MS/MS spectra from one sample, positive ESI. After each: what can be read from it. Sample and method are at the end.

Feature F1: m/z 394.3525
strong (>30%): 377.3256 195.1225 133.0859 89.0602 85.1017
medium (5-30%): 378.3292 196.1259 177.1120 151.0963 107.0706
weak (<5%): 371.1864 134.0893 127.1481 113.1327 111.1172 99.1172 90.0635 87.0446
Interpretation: Ion C21H48NO5+, likely [M+NH4]+ of C21H44O5; structure open. Likely class: Organooxygen compounds. Eluted at 5.6 min.
Peak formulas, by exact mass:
  377.3256 = C21H45O5+ loss of NH3
  195.1225 = C8H19O5+
  151.0963 = C6H15O4+
  107.0706 = C4H11O3+
  87.0446 = C4H7O2+
  85.1017 = C6H13+
Candidates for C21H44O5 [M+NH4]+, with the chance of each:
  0.30 2-[2-[2-(2-tridecoxyethoxy)ethoxy]ethoxy]ethanol, CCCCCCCCCCCCCOCCOCCOCCOCCO
  0.05 2-[2-[2-[2-(11-methyldodecoxy)ethoxy]ethoxy]ethoxy]ethanol, CC(C)CCCCCCCCCCOCCOCCOCCOCCO
  0.65 other

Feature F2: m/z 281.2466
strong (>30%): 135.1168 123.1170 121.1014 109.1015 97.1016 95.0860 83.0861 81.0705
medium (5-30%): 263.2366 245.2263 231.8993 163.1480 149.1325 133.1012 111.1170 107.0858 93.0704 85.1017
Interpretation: Composition C18H33O2+; not identified further. Eluted at 5.6 min.
Peak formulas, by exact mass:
  263.2366 = C18H31O+ loss of H2O
  245.2263 = C18H29+ loss of 2 H2O
  163.1480 = C12H19+
  149.1325 = C11H17+
  135.1168 = C10H15+
  133.1012 = C10H13+
  123.1170 = C9H15+
  121.1014 = C9H13+
  111.1170 = C8H15+
  109.1015 = C8H13+
  107.0858 = C8H11+
  97.1016 = C7H13+
  95.0860 = C7H11+
  93.0704 = C7H9+
  85.1017 = C6H13+
  83.0861 = C6H11+
  81.0705 = C6H9+

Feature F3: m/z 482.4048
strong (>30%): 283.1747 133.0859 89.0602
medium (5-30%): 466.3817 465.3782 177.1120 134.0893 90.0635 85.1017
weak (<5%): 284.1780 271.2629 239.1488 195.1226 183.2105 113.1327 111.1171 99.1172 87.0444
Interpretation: Ion C25H56NO7+, likely [M+NH4]+ of C25H52O7; structure open. Eluted at 5.6 min.
Peak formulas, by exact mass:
  465.3782 = C25H53O7+ loss of NH3
  283.1747 = C12H27O7+
  85.1017 = C6H13+
Candidates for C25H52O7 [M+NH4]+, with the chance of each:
  0.30 CCCCCCCCCCCCCOCCOCCOCCOCCOCCOCCO
  0.09 CC(C)CCCCCCCCCCOCCOCCOCCOCCOCCOCCO
  0.61 other

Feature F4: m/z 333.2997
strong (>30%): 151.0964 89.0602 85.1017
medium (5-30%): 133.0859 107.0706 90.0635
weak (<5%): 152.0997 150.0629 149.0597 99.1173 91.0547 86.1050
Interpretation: Composition C19H41O4+; not identified further. Likely class: Organooxygen compounds. Eluted at 5.6 min.
Peak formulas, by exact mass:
  151.0964 = C6H15O4+
  107.0706 = C4H11O3+
  85.1017 = C6H13+

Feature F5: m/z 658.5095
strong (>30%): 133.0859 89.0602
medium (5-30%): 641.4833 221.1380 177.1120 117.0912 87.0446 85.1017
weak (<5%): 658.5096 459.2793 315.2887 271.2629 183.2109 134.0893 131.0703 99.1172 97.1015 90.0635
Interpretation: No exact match. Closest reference: Polidocanol, CCCCCCCCCCCCOCCOCCOCCOCCOCCOCCOCCOCCOCCO ([M+NH4]+ 600.4681), shifted by +58.0419 (+C3H6O). That gives C33H68O11 ([M+NH4]+). The scaffold is a hypothesis. Eluted at 5.6 min.
Peak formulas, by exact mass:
  658.5096 = C33H72NO11+ precursor
  641.4833 = C33H69O11+ loss of NH3
  315.2887 = C19H39O3+
  271.2629 = C17H35O2+
  221.1380 = C10H21O5+
  177.1120 = C8H17O4+
  133.0859 = C6H13O3+
  131.0703 = C6H11O3+
  117.0912 = C6H13O2+
  99.1172 = C7H15+
  97.1015 = C7H13+
  89.0602 = C4H9O2+
  87.0446 = C4H7O2+
  85.1017 = C6H13+

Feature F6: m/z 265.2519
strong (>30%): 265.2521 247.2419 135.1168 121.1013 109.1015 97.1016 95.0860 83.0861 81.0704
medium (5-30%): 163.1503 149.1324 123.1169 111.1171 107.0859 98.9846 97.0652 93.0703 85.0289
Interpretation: Composition C18H33O+; not identified further. Likely class: Fatty Acyls. Eluted at 5.6 min.
Peak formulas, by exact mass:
  265.2521 = C18H33O+ precursor
  247.2419 = C18H31+ loss of H2O
  149.1324 = C11H17+
  135.1168 = C10H15+
  123.1169 = C9H15+
  121.1013 = C9H13+
  111.1171 = C8H15+
  109.1015 = C8H13+
  107.0859 = C8H11+
  97.1016 = C7H13+
  97.0652 = C6H9O+
  95.0860 = C7H11+
  93.0703 = C7H9+
  83.0861 = C6H11+
  81.0704 = C6H9+

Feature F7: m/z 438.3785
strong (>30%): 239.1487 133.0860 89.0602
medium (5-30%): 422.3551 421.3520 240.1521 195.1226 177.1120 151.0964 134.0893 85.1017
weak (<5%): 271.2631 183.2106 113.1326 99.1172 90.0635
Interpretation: Ion C23H52NO6+, likely [M+NH4]+ of C23H48O6; structure open. Likely class: Organooxygen compounds. Eluted at 5.6 min.
Peak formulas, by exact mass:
  421.3520 = C23H49O6+ loss of NH3
  239.1487 = C10H23O6+
  195.1226 = C8H19O5+
  151.0964 = C6H15O4+
  85.1017 = C6H13+
Candidates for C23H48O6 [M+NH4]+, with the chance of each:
  0.30 2-[2-[2-[2-(2-tridecoxyethoxy)ethoxy]ethoxy]ethoxy]ethanol, CCCCCCCCCCCCCOCCOCCOCCOCCOCCO
  0.70 other

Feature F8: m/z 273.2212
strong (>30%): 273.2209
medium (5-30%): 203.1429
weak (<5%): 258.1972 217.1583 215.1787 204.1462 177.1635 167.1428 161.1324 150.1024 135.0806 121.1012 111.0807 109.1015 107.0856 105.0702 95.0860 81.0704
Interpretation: Ion C19H29O+, likely [M+H]+ of C19H28O; structure open. Eluted at 5.7 min.
Peak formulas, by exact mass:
  273.2209 = C19H29O+ precursor
  217.1583 = C15H21O+ loss of C4H8
  203.1429 = C14H19O+ loss of C5H10
  177.1635 = C13H21+ loss of C6H8O
  167.1428 = C11H19O+
  135.0806 = C9H11O+
  121.1012 = C9H13+
  109.1015 = C8H13+
  95.0860 = C7H11+
  81.0704 = C6H9+

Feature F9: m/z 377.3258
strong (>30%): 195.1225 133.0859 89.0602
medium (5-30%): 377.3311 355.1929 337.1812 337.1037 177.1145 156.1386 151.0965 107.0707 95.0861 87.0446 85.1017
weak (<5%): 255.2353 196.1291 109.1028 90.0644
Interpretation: Ion C21H45O5+, likely [M+H]+ of C21H44O5; structure open. Likely class: Organooxygen compounds. Eluted at 5.7 min.
Peak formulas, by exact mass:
  377.3311 = C21H45O5+ precursor
  195.1225 = C8H19O5+
  151.0965 = C6H15O4+
  107.0707 = C4H11O3+
  95.0861 = C7H11+
  87.0446 = C4H7O2+
  85.1017 = C6H13+
Candidates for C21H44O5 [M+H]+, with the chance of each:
  0.43 2-[2-[2-(2-tridecoxyethoxy)ethoxy]ethoxy]ethanol, CCCCCCCCCCCCCOCCOCCOCCOCCO
  0.05 2-[2-[2-[2-(11-methyldodecoxy)ethoxy]ethoxy]ethoxy]ethanol, CC(C)CCCCCCCCCCOCCOCCOCCOCCO
  0.52 other

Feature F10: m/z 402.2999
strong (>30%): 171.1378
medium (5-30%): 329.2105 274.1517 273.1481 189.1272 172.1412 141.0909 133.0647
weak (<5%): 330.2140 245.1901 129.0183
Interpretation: Best formula C25H39NO3 as [M+H]+; not identified further. Eluted at 5.7 min.
Peak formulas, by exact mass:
  329.2105 = C21H29O3+ loss of C4H11N
  273.1481 = C17H21O3+
  189.1272 = C13H17O+
  171.1378 = C10H19O2+
  141.0909 = C8H13O2+
  133.0647 = C9H9O+

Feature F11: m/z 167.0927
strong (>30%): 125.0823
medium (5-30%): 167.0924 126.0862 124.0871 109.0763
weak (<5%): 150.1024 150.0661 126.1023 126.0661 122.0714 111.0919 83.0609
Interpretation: Ion C7H11N4O+, likely [M+H]+ of C7H10N4O; structure open. Likely class: Organonitrogen compounds. Eluted at 5.8 min.
Peak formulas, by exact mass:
  167.0924 = C7H11N4O+ precursor
  125.0823 = C5H9N4+ loss of C2H2O
  124.0871 = C6H10N3+ loss of HNCO
  109.0763 = C6H9N2+ loss of CH2N2O
Candidates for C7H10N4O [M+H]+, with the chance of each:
  0.06 CC(=O)Nc1nc(C)nc(C)n1 (in silico)
  0.05 CC(=O)Nc1nnc(C)c(C)n1 (in silico)
  0.04 N-[6-(methylamino)pyrimidin-4-yl]acetamide, CNc1cc(NC(C)=O)ncn1
  0.85 other

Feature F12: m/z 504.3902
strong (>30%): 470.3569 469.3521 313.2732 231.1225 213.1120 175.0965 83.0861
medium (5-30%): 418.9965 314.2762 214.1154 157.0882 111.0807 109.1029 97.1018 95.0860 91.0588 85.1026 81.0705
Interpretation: Ion C27H54NO7+, likely [M+NH4]+ of C27H50O7; structure open. Likely class: Glycerolipids. Eluted at 5.8 min.
Peak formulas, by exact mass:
  469.3521 = C27H49O6+ loss of H2O + NH3
  313.2732 = C19H37O3+
  231.1225 = C11H19O5+
  213.1120 = C11H17O4+
  175.0965 = C8H15O4+
  157.0882 = C11H11N+•
  111.0807 = C7H11O+
  97.1018 = C7H13+
  95.0860 = C7H11+
  83.0861 = C6H11+
  81.0705 = C6H9+

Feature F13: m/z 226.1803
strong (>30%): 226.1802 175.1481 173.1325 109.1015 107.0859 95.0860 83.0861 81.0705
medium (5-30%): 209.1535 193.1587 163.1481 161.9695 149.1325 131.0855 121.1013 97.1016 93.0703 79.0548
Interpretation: Composition C13H24NO2+; not identified further. Eluted at 5.8 min.
Peak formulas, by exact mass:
  226.1802 = C13H24NO2+ precursor
  209.1535 = C13H21O2+ loss of NH3
  173.1325 = C13H17+ loss of 2 H2O + NH3
  163.1481 = C12H19+ loss of CH5NO2
  149.1325 = C11H17+ loss of C2H7NO2
  131.0855 = C10H11+ loss of C3H13NO2
  121.1013 = C9H13+
  109.1015 = C8H13+
  107.0859 = C8H11+
  97.1016 = C7H13+
  95.0860 = C7H11+
  93.0703 = C7H9+
  83.0861 = C6H11+
  81.0705 = C6H9+
  79.0548 = C6H7+

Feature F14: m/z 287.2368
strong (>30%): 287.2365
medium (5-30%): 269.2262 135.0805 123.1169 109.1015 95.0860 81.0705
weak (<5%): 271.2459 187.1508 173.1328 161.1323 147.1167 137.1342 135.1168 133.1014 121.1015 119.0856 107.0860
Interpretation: Composition C20H31O+; not identified further. Eluted at 5.8 min.
Peak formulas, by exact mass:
  287.2365 = C20H31O+ precursor
  269.2262 = C20H29+ loss of H2O
  173.1328 = C13H17+
  161.1323 = C12H17+
  147.1167 = C11H15+
  135.1168 = C10H15+
  135.0805 = C9H11O+
  133.1014 = C10H13+
  123.1169 = C9H15+
  121.1015 = C9H13+
  119.0856 = C9H11+
  109.1015 = C8H13+
  107.0860 = C8H11+
  95.0860 = C7H11+
  81.0705 = C6H9+

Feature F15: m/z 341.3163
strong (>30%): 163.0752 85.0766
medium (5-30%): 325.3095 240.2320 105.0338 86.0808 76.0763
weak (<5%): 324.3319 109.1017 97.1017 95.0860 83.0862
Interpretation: Ion C20H41N2O2+, likely [M+H]+ of C20H40N2O2; structure open. Eluted at 5.9 min.
Peak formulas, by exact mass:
  240.2320 = C15H30NO+
  105.0338 = C7H5O+
  85.0766 = C4H9N2+
  76.0763 = C3H10NO+
Candidates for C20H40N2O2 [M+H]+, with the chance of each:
  0.16 CCCCCCCCCCCCCCCC(=O)NCCCC(N)=O (in silico)
  0.84 other

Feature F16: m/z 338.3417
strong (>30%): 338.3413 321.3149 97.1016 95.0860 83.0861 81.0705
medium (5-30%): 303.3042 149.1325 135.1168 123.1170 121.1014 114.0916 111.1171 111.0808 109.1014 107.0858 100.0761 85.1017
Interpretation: Composition C22H44NO+; not identified further. Likely class: Fatty Acyls. Eluted at 5.9 min.
Peak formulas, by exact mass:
  338.3413 = C22H44NO+ precursor
  321.3149 = C22H41O+ loss of NH3
  303.3042 = C22H39+ loss of H2O + NH3
  149.1325 = C11H17+
  135.1168 = C10H15+
  123.1170 = C9H15+
  121.1014 = C9H13+
  114.0916 = C6H12NO+
  111.1171 = C8H15+
  111.0808 = C7H11O+
  109.1014 = C8H13+
  107.0858 = C8H11+
  100.0761 = C5H10NO+
  97.1016 = C7H13+
  95.0860 = C7H11+
  85.1017 = C6H13+
  83.0861 = C6H11+
  81.0705 = C6H9+

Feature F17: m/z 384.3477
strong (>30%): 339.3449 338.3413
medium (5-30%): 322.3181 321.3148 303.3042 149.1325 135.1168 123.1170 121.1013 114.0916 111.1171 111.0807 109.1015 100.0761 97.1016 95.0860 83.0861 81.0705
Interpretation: Ion C23H46NO3+, likely [M+H]+ of C23H45NO3; structure open. Eluted at 5.9 min.
Peak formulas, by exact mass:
  338.3413 = C22H44NO+ loss of CH2O2
  321.3148 = C22H41O+ loss of CH5NO2
  303.3042 = C22H39+ loss of CH7NO3
  149.1325 = C11H17+
  135.1168 = C10H15+
  123.1170 = C9H15+
  121.1013 = C9H13+
  114.0916 = C6H12NO+
  111.1171 = C8H15+
  111.0807 = C7H11O+
  109.1015 = C8H13+
  100.0761 = C5H10NO+
  97.1016 = C7H13+
  95.0860 = C7H11+
  83.0861 = C6H11+
  81.0705 = C6H9+
Candidates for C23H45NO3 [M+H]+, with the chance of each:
  0.07 23-amino-23-oxotricosanoic acid, NC(=O)CCCCCCCCCCCCCCCCCCCCCC(=O)O
  0.05 2-amino-8-oxotricosanoic acid, CCCCCCCCCCCCCCCC(=O)CCCCCC(N)C(=O)O
  0.88 other

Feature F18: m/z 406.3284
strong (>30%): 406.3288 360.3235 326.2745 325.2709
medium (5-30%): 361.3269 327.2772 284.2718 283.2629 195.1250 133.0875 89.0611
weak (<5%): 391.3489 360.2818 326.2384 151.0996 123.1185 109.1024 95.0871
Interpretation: Ion C23H45NNaO3+, likely [M+Na]+ of C23H45NO3; structure open. This ion alone may not settle the call. Eluted at 5.9 min.
Peak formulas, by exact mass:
  406.3288 = C23H45NNaO3+ precursor
  360.3235 = C22H43NNaO+ loss of CH2O2
  325.2709 = C18H38NaO3+ loss of C5H7N
  283.2629 = C18H35O2+

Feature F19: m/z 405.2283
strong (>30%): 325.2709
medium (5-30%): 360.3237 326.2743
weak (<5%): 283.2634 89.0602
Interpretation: Ion C18H38NaO6S+, likely [M+Na]+ of C18H38O6S; structure open. Likely class: Organic sulfuric acids and derivatives. Eluted at 5.9 min.
Peak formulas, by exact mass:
  325.2709 = C18H38NaO3+ loss of SO3
  89.0602 = C4H9O2+
Candidates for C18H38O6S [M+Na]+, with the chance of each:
  0.18 2-(2-tetradecoxyethoxy)ethyl hydrogen sulfate, CCCCCCCCCCCCCCOCCOCCOS(=O)(=O)O
  0.04 CCCCCCCCCCCCCCCOCC(O)COS(=O)(=O)O (in silico)
  0.78 other

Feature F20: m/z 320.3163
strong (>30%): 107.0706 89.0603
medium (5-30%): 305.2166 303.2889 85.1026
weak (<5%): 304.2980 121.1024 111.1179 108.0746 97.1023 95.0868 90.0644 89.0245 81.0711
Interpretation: Ion C18H42NO3+, likely [M+NH4]+ of C18H38O3; structure open. Eluted at 5.9 min.
Peak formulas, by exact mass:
  303.2889 = C18H39O3+ loss of NH3
  107.0706 = C4H11O3+
Candidates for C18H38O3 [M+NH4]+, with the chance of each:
  0.25 2-(2-tetradecoxyethoxy)ethanol, CCCCCCCCCCCCCCOCCOCCO
  0.04 CC(C)CCCCCCCCCCCOCCOCCO (in silico)
  0.71 other

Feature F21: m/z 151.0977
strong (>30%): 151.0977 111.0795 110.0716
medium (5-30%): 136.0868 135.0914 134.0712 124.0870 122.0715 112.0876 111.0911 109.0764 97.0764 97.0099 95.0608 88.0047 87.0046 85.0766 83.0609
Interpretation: Composition C7H11N4+; not identified further. Eluted at 6.0 min.
Peak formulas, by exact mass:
  151.0977 = C7H11N4+ precursor
  134.0712 = C7H8N3+ loss of NH3
  124.0870 = C6H10N3+ loss of HCN
  122.0715 = C6H8N3+ loss of CH3N
  112.0876 = C5H10N3+ loss of C2HN
  111.0911 = C6H11N2+ loss of CN2
  110.0716 = C5H8N3+ loss of C2H3N
  109.0764 = C6H9N2+ loss of CH2N2
  97.0764 = C5H9N2+ loss of C2H2N2
  95.0608 = C5H7N2+ loss of C2H4N2
  85.0766 = C4H9N2+ loss of C3H2N2
  83.0609 = C4H7N2+ loss of C3H4N2

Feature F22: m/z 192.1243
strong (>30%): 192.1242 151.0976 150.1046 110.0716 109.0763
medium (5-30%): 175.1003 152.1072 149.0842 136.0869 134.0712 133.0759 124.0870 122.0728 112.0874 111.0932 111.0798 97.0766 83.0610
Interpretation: Composition C9H14N5+; not identified further. Eluted at 6.0 min.
Peak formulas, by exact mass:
  192.1242 = C9H14N5+ precursor
  151.0976 = C7H11N4+ loss of C2H3N
  136.0869 = C7H10N3+ loss of C2H4N2
  134.0712 = C7H8N3+ loss of C2H6N2
  133.0759 = C8H9N2+ loss of CH5N3
  124.0870 = C6H10N3+ loss of C3H4N2
  112.0874 = C5H10N3+ loss of C4H4N2
  110.0716 = C5H8N3+ loss of C4H6N2
  109.0763 = C6H9N2+ loss of C3H5N3
  97.0766 = C5H9N2+ loss of C4H5N3
  83.0610 = C4H7N2+

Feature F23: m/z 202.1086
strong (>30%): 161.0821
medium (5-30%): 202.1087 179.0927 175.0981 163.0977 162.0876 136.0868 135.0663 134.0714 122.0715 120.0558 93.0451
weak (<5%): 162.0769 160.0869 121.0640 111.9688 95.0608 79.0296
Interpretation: Composition C10H12N5+; not identified further. Eluted at 6.0 min.
Peak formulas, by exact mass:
  202.1087 = C10H12N5+ precursor
  175.0981 = C9H11N4+ loss of HCN
  163.0977 = C8H11N4+ loss of C2HN
  162.0769 = C7H8N5+ loss of C3H4
  161.0821 = C8H9N4+ loss of C2H3N
  136.0868 = C7H10N3+ loss of C3H2N2
  135.0663 = C6H7N4+ loss of C4H5N
  134.0714 = C7H8N3+ loss of C3H4N2
  122.0715 = C6H8N3+ loss of C4H4N2
  120.0558 = C6H6N3+ loss of C4H6N2
  95.0608 = C5H7N2+
  93.0451 = C5H5N2+

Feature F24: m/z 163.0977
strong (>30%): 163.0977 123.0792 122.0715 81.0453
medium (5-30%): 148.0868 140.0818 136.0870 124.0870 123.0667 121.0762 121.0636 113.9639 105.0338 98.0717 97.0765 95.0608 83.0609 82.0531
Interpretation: Composition C8H11N4+; not identified further. Eluted at 6.1 min.
Peak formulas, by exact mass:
  163.0977 = C8H11N4+ precursor
  136.0870 = C7H10N3+ loss of HCN
  124.0870 = C6H10N3+ loss of C2HN
  122.0715 = C6H8N3+ loss of C2H3N
  121.0762 = C7H9N2+ loss of CH2N2
  98.0717 = C4H8N3+ loss of C4H3N
  97.0765 = C5H9N2+ loss of C3H2N2
  95.0608 = C5H7N2+ loss of C3H4N2
  83.0609 = C4H7N2+ loss of C4H4N2
  81.0453 = C4H5N2+ loss of C4H6N2

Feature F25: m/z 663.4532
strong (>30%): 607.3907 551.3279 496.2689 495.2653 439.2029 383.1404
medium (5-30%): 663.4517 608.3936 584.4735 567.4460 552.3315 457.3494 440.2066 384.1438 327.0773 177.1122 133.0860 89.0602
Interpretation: [M+H]+ of Tris(2,4-di-tert-butylphenyl)phosphate (C42H63O4P); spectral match. CC(C)(C)c1ccc(OP(=O)(Oc2ccc(C(C)(C)C)cc2C(C)(C)C)Oc2ccc(C(C)(C)C)cc2C(C)(C)C)c(C(C)(C)C)c1. Eluted at 6.1 min.
Peak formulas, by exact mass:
  663.4517 = C42H64O4P+ precursor
  607.3907 = C38H56O4P+ loss of C4H8
  551.3279 = C34H48O4P+
  495.2653 = C30H40O4P+
  439.2029 = C26H32O4P+
  383.1404 = C22H24O4P+
  327.0773 = C18H16O4P+

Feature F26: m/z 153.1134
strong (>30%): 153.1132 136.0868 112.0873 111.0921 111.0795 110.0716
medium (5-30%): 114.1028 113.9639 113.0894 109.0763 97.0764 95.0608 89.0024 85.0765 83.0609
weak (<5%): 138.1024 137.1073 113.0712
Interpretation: Composition C7H13N4+; not identified further. Eluted at 6.1 min.
Peak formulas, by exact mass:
  153.1132 = C7H13N4+ precursor
  136.0868 = C7H10N3+ loss of NH3
  114.1028 = C5H12N3+ loss of C2HN
  112.0873 = C5H10N3+ loss of C2H3N
  111.0921 = C6H11N2+ loss of CH2N2
  110.0716 = C5H8N3+ loss of C2H5N
  109.0763 = C6H9N2+ loss of CH4N2
  97.0764 = C5H9N2+ loss of C2H4N2
  95.0608 = C5H7N2+ loss of C2H6N2
  85.0765 = C4H9N2+ loss of C3H4N2
  83.0609 = C4H7N2+ loss of C3H6N2

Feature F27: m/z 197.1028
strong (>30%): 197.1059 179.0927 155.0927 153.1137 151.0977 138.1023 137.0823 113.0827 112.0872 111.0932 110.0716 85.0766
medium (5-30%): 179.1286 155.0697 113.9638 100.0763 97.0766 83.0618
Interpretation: Ion C8H13N4O2+, likely [M+H]+ of C8H12N4O2; structure open. Eluted at 6.2 min.
Peak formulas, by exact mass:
  197.1059 = C8H13N4O2+ precursor
  179.0927 = C8H11N4O+ loss of H2O
  155.0927 = C6H11N4O+ loss of C2H2O
  155.0697 = C6H9N3O2+•
  153.1137 = C7H13N4+ loss of CO2
  151.0977 = C7H11N4+ loss of CH2O2
  138.1023 = C7H12N3+ loss of CHNO2
  137.0823 = C6H9N4+ loss of C2H4O2
  113.0827 = C4H9N4+ loss of C4H4O2
  112.0872 = C5H10N3+ loss of C3H3NO2
  110.0716 = C5H8N3+ loss of C3H5NO2
  100.0763 = C5H10NO+ loss of C3H3N3O
  97.0766 = C5H9N2+
  85.0766 = C4H9N2+
Candidates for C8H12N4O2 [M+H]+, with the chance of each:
  0.09 2-acetamido-3-(1H-imidazol-5-yl)propanamide, CC(=O)NC(Cc1cnc[nH]1)C(N)=O
  0.06 N-acetyl-2-amino-3-(1H-imidazol-5-yl)propanamide, CC(=O)NC(=O)C(N)Cc1cnc[nH]1
  0.03 CC(=N)NC(Cc1cnc[nH]1)C(=O)O (in silico)
  0.82 other

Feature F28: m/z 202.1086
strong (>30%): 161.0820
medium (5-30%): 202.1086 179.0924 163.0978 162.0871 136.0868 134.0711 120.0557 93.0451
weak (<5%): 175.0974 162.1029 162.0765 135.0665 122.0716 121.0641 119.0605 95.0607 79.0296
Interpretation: Composition C10H12N5+; not identified further. Eluted at 6.4 min.
Peak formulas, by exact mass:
  202.1086 = C10H12N5+ precursor
  175.0974 = C9H11N4+ loss of HCN
  163.0978 = C8H11N4+ loss of C2HN
  161.0820 = C8H9N4+ loss of C2H3N
  136.0868 = C7H10N3+ loss of C3H2N2
  134.0711 = C7H8N3+ loss of C3H4N2
  120.0557 = C6H6N3+ loss of C4H6N2
  95.0607 = C5H7N2+
  93.0451 = C5H5N2+
  79.0296 = C4H3N2+

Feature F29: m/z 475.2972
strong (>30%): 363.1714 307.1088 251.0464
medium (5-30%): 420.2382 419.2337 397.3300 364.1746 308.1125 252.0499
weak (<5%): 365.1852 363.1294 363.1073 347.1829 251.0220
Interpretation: Ion C28H44O4P+, likely [M+H]+ of C28H43O4P; structure open. Likely class: Organic phosphoric acids and derivatives. Eluted at 6.5 min.
Peak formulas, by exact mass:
  419.2337 = C24H36O4P+ loss of C4H8
  363.1714 = C20H28O4P+
  307.1088 = C16H20O4P+
  251.0464 = C12H12O4P+
Candidates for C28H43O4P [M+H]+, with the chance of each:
  0.30 bis(2,4-ditert-butylphenyl) hydrogen phosphate, CC(C)(C)c1ccc(OP(=O)(O)Oc2ccc(C(C)(C)C)cc2C(C)(C)C)c(C(C)(C)C)c1
  0.07 bis(2,6-ditert-butylphenyl) hydrogen phosphate, CC(C)(C)c1cccc(C(C)(C)C)c1OP(=O)(O)Oc1c(C(C)(C)C)cccc1C(C)(C)C
  0.04 CC(C)(C)CC(C)(C)c1ccc(OP(=O)(O)Oc2ccc(C(C)(C)CC(C)(C)C)cc2)cc1
  0.03 bis(3,5-ditert-butylphenyl) hydrogen phosphate, CC(C)(C)c1cc(OP(=O)(O)Oc2cc(C(C)(C)C)cc(C(C)(C)C)c2)cc(C(C)(C)C)c1
  0.56 other

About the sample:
Source given for the study: drinking fountain
MS platform: Q Exactive
Preparation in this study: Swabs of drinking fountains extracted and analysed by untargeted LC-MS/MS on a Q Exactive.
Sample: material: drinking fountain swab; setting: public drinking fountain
Project: Wide MS Course Human Habitat Group 5
Keywords: Metabolomics, Meta-metabolimcs
